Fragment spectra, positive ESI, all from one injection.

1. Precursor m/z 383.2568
- 55.0548 ... 0.14 C4H7+
- 67.0548 ... 0.34 C5H7+
- 79.0547 ... 0.44 C6H7+
- 81.0704 ... 0.36 C6H9+
- 91.0546 ... 0.74 C7H7+
- 93.0703 ... 0.88 C7H9+
- 95.0495 ... 0.38 C6H7O+
- 95.0859 ... 0.29 C7H11+
- 105.0702 ... 1.00 C8H9+
- 107.0858 ... 0.39 C8H11+
- 109.0650 ... 0.17 C7H9O+
- 109.1014 ... 0.20 C8H13+
- 117.0700 ... 0.19 C9H9+
- 119.0857 ... 0.47 C9H11+
- 121.1013 ... 0.34 C9H13+
- 123.0806 ... 0.23 C8H11O+
- 128.0620 ... 0.15 C10H8+•
- 129.0698 ... 0.19 C10H9+
- 131.0855 ... 0.27 C10H11+
- 133.1011 ... 0.24 C10H13+
- 135.0804 ... 0.23 C9H11O+
- 141.0697 ... 0.14 C11H9+
- 142.0776 ... 0.25 C11H10+•
- 143.0855 ... 0.23 C11H11+
- 145.1010 ... 0.31 C11H13+
- 147.0803 ... 0.21 C10H11O+
- 147.1166 ... 0.17 C11H15+
- 149.0960 ... 0.25 C10H13O+
- 151.0752 ... 0.27 C9H11O2+
- 157.1011 ... 0.33 C12H13+
- 161.0962 ... 0.17 C11H13O+
- 165.0908 ... 0.33 C10H13O2+
- 175.1116 ... 0.15 C12H15O+
- 185.1322 ... 0.15 C14H17+
- 203.1429 ... 0.25 C14H19O+
- 221.1534 ... 0.30 C14H21O2+
Interpretation: C25H35O3+; most likely C25H34O3 as [M+H]+. No structure assigned. Class: Prenol lipids. (p = 0.74). Observed at 902 s.
Candidates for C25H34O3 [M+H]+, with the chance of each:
  5,6-epoxy-3-hydroxy-5,6-dihydro-12'-apo-beta-caroten-12'-al, CC(C=O)=CC=CC=C(C)C=CC=C(C)C=CC12OC1(C)CC(O)CC2(C)C: 0.16
  CC(C=O)=CC=CC=C(C)C=CC=C(C)C=C=C1C(C)(C)CC(O)CC1(C)O: 0.04
  CC(C=CC=C(C)C=CC1=C(C)C(=O)C(O)CC1(C)C)=CC=CC=C(C)CO (in silico): 0.03
  not listed: 0.77

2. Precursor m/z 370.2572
- 57.0705 ... 0.41 C4H9+
- 59.0318 ... 0.09
- 61.0110 ... 0.10
- 67.0549 ... 0.10 C5H7+
- 69.0705 ... 0.09 C5H9+
- 73.0474 ... 0.08
- 75.0266 ... 0.10
- 77.0423 ... 0.25
- 79.0215 ... 0.16
- 79.0548 ... 0.09 C6H7+
- 81.0704 ... 0.14 C6H9+
- 91.0578 ... 0.12
- 93.0371 ... 0.18
- 93.0704 ... 0.08 C7H9+
- 105.0701 ... 0.10 C8H9+
- 107.0858 ... 0.20 C8H11+
- 119.0858 ... 0.09 C9H11+
- 121.1014 ... 0.14 C9H13+
- 133.1014 ... 0.12 C10H13+
- 145.1011 ... 0.23 C11H13+
- 149.0957 ... 0.35 C10H13O+
- 159.1169 ... 0.22 C12H15+
- 161.1325 ... 0.13 C12H17+
- 165.9805 ... 0.07
- 173.0961 ... 0.11 C12H13O+
- 187.1478 ... 0.08 C14H19+
- 191.1069 ... 0.11 C12H15O2+
- 201.1635 ... 0.23 C15H21+
- 218.7820 ... 0.16
- 229.1586 ... 0.30
- 247.1686 ... 0.39
- 257.1534 ... 0.08 C17H21O2+
- 265.1796 ... 0.18 C16H25O3+
- 275.1637 ... 1.00 C17H23O3+
- 293.1748 ... 0.35 C17H25O4+
- 311.1849 ... 0.27 C17H27O5+
Interpretation: Ion formula C20H36NO5+; adduct and structure open. (p = 0.91). Observed at 874 s.

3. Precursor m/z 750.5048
- 60.0814 ... 0.07 C3H10N+
- 71.0735 ... 0.09
- 86.0969 ... 0.44 C5H12N+
- 98.9845 ... 0.14 H4O4P+
- 125.0000 ... 0.37 C2H6O4P+
- 137.0597 ... 0.03
- 184.0733 ... 1.00 C5H15NO4P+
Interpretation: Lipid: PC 34:6 (C42H72NO8P, [M+H]+). Observed at 890 s.

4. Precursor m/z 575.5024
- 53.0392 ... 0.04 C4H5+
- 55.0549 ... 0.23 C4H7+
- 57.0705 ... 0.53 C4H9+
- 65.0392 ... 0.06 C5H5+
- 67.0549 ... 1.00 C5H7+
- 69.0705 ... 0.21 C5H9+
- 71.0861 ... 0.31 C5H11+
- 79.0548 ... 0.27 C6H7+
- 81.0704 ... 0.93 C6H9+
- 83.0860 ... 0.20 C6H11+
- 85.1017 ... 0.18 C6H13+
- 91.0546 ... 0.15 C7H7+
- 93.0703 ... 0.20 C7H9+
- 95.0495 ... 0.04 C6H7O+
- 95.0859 ... 0.68 C7H11+
- 97.1016 ... 0.10 C7H13+
- 105.0701 ... 0.08 C8H9+
- 107.0858 ... 0.09 C8H11+
- 109.1014 ... 0.27 C8H13+
- 119.0856 ... 0.04
- 121.1013 ... 0.09 C9H13+
- 123.1170 ... 0.13 C9H15+
- 133.1013 ... 0.07 C10H13+
- 135.1168 ... 0.04 C10H15+
- 137.1325 ... 0.06 C10H17+
- 161.1323 ... 0.04 C12H17+
- 216.0794 ... 0.03
- 216.0883 ... 0.04
- 263.2363 ... 0.05
- 575.5034 ... 0.06 precursor
Interpretation: Ion formula C37H67O4+; adduct and structure open. Class: Glycerolipids. (p = 1.00). Observed at 855 s.

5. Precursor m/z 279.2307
- 53.0393 ... 0.06 C4H5+
- 55.0185 ... 0.25 C3H3O+
- 55.0549 ... 0.40 C4H7+
- 57.0706 ... 0.12 C4H9+
- 65.0392 ... 0.07 C5H5+
- 67.0548 ... 1.00 C5H7+
- 69.0704 ... 0.41 C5H9+
- 71.0498 ... 0.09 C4H7O+
- 79.0548 ... 0.50 C6H7+
- 81.0704 ... 0.80 C6H9+
- 82.0737 ... 0.06
- 83.0497 ... 0.11 C5H7O+
- 83.0860 ... 0.18 C6H11+
- 91.0547 ... 0.21 C7H7+
- 93.0703 ... 0.38 C7H9+
- 95.0496 ... 0.10 C6H7O+
- 95.0859 ... 0.58 C7H11+
- 97.0652 ... 0.11 C6H9O+
- 97.1016 ... 0.06 C7H13+
- 105.0703 ... 0.12 C8H9+
- 107.0858 ... 0.26 C8H11+
- 109.0651 ... 0.05 C7H9O+
- 109.1014 ... 0.24 C8H13+
- 111.0808 ... 0.05 C7H11O+
- 119.0857 ... 0.05 C9H11+
- 121.1014 ... 0.19 C9H13+
- 123.1169 ... 0.11 C9H15+
- 131.0856 ... 0.08 C10H11+
- 135.1168 ... 0.19 C10H15+
- 137.1325 ... 0.05 C10H17+
- 149.0234 ... 0.14
- 149.1325 ... 0.08 C11H17+
- 153.1272 ... 0.19 C10H17O+
- 243.2101 ... 0.07
- 261.2206 ... 0.07
- 279.2317 ... 0.24 precursor
Interpretation: Ion formula C18H31O2+; adduct and structure open. Class: Fatty Acyls. (p = 1.00). Observed at 862 s.

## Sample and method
Source: Arabidopsis thaliana
MS platform: Q Exactive
Method: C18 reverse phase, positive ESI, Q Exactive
Treatment: wounding
Material: leaves
Setting: ambient light
Genotype: wild type (Col)
Extract: methanol-water (1:1)
Time: 0 h after wounding
Data set: Athaliana WT mutant 0-6h positive mode
Repository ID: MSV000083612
